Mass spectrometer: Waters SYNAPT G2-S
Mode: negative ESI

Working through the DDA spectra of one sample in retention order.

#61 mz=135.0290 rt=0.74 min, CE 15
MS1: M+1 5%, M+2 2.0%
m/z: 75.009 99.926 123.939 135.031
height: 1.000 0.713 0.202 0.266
ion: [C2H3O3- (loss of C2H4O2)] - - [C4H7O5- (precursor)]
What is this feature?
The ion is C4H7O5-. Confidence 0.92.

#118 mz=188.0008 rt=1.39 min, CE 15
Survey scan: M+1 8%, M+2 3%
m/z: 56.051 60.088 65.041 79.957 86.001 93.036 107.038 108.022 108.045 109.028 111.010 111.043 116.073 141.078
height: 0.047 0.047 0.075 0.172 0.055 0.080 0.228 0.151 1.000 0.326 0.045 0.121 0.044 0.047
ion: [C3H6N-] - [C5H5-] - - [C6H5O- (loss of HNO3S)] - - [C6H6NO- (loss of SO3)] [C6H5O2- (loss of HNO2S)] [C5H3O3- (loss of CH3NOS)] - - -
Best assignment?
Ion C6H6NO4S-, likely [M-H]- of C6H7NO4S; structure open. Confidence 0.94.
Chance of each structure for C6H7NO4S [M-H]-: 2-aminophenol-4-sulfonic acid, Nc1cc(S(=O)(=O)O)ccc1O 0.07; Cc1ccc(OS(=O)(=O)O)cn1 (in silico) 0.03; other 0.90

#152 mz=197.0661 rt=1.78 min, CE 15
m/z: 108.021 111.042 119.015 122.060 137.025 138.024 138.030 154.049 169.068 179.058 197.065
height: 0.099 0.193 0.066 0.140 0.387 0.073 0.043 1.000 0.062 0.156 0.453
ion: [C4H2N3O- (loss of C3H7NO2)] - - - - - - - - [C7H7N4O2- (loss of H2O)] -
Annotation?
Ion C7H9N4O3-, likely [M-H]- of C7H10N4O3; structure open. Class: Diazines. Confidence 0.96.
Chance of each structure for C7H10N4O3 [M-H]-: CN(C=O)c1c(N)[nH]c(=O)n(C)c1=O 0.06; CNc1[nH]c(=O)[nH]c(=O)c1N(C)C=O 0.06; 6-Amino-5-(N-methylformylamino)-1-methyluracil, CN(C=O)c1c(N)n(C)c(=O)[nH]c1=O 0.04; 6-Amino-5-formamido-1,3-dimethyluracil, Cn1c(N)c(NC=O)c(=O)n(C)c1=O 0.03; other 0.81

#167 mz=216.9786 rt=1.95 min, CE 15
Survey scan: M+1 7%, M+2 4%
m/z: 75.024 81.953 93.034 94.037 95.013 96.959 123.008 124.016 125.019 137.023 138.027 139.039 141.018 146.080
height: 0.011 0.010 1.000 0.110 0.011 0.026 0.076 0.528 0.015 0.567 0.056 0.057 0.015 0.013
ion: - - [C6H5O-] - - - - - - [C7H5O3- (loss of SO3)] - - - -
What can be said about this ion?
Ion C7H5O6S-, likely [M-H]- of C7H6O6S; structure open. Class: Organic sulfuric acids and derivatives. Confidence 0.95.

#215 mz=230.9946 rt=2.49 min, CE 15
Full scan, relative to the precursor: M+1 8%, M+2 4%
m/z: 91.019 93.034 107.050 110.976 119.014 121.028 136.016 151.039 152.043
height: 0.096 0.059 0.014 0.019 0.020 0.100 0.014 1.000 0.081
ion: - [C6H5O-] - - - - - [C8H7O3- (loss of SO3)] -
Which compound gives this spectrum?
Ion C8H7O6S-, likely [M-H]- of C8H8O6S; structure open. Class: Organic sulfuric acids and derivatives. Confidence 0.97.
Chance of each structure for C8H8O6S [M-H]-: methyl 2-sulfooxybenzoate, COC(=O)c1ccccc1OS(=O)(=O)O (in silico) 0.16; other 0.84

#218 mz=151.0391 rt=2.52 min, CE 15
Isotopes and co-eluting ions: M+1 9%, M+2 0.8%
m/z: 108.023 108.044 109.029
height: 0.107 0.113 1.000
ion: - - [C6H5O2- (loss of C2H2O)]
Annotation?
The ion is C8H7O3-. May be an in-source fragment. Confidence 0.92.

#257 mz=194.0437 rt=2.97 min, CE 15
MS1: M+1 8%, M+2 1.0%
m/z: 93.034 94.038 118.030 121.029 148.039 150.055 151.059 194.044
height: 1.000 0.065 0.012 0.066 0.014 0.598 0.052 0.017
ion: [C6H5O-] - - [C7H5O2- (loss of C2H3NO2)] - - - [C9H8NO4- (precursor)]
Which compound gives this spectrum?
The ion is C9H8NO4-. Class: Carboxylic acids and derivatives. Confidence 1.00.

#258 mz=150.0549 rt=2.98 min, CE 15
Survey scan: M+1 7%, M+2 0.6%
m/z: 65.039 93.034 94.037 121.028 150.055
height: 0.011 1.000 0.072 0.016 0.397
ion: - [C6H5O- (loss of C2H3NO)] - - [C8H8NO2- (precursor)]
Annotation?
Ion C8H8NO2-, likely [M-H]- of C8H9NO2; structure open. Confidence 0.99.
Chance of each structure for C8H9NO2 [M-H]-: 2-hydroxy-N-methylbenzamide, CNC(=O)c1ccccc1O 0.46; other 0.54

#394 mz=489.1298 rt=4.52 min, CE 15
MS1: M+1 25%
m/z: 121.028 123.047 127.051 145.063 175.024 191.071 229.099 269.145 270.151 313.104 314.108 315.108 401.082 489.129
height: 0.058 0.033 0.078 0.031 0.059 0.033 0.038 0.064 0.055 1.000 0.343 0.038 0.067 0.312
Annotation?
No annotation.

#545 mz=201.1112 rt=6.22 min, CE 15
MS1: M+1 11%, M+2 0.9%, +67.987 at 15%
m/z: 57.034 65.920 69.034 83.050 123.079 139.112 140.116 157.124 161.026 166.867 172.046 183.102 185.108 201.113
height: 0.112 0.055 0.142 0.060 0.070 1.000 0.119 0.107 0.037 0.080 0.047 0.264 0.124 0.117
ion: [C3H5O-] - [C4H5O-] [C5H7O-] - [C9H15O- (loss of CH2O3)] - [C9H17O2- (loss of CO2)] - - - [C10H15O3- (loss of H2O)] - [C10H17O4- (precursor)]
Annotation?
The ion is C10H17O4-. Class: Fatty Acyls. Confidence 1.00.

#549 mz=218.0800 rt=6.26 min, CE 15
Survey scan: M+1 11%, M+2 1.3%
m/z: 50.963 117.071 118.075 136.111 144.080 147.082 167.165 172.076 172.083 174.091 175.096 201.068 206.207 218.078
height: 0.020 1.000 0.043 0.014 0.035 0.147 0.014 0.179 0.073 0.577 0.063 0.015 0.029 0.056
ion: - [C9H9-] - - - [C10H11O- (loss of C2HNO2)] - [C11H10NO- (loss of CH2O2)] - [C11H12NO- (loss of CO2)] - - - -
Best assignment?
The ion is C12H12NO3-. Class: Carboxylic acids and derivatives. Confidence 1.00.
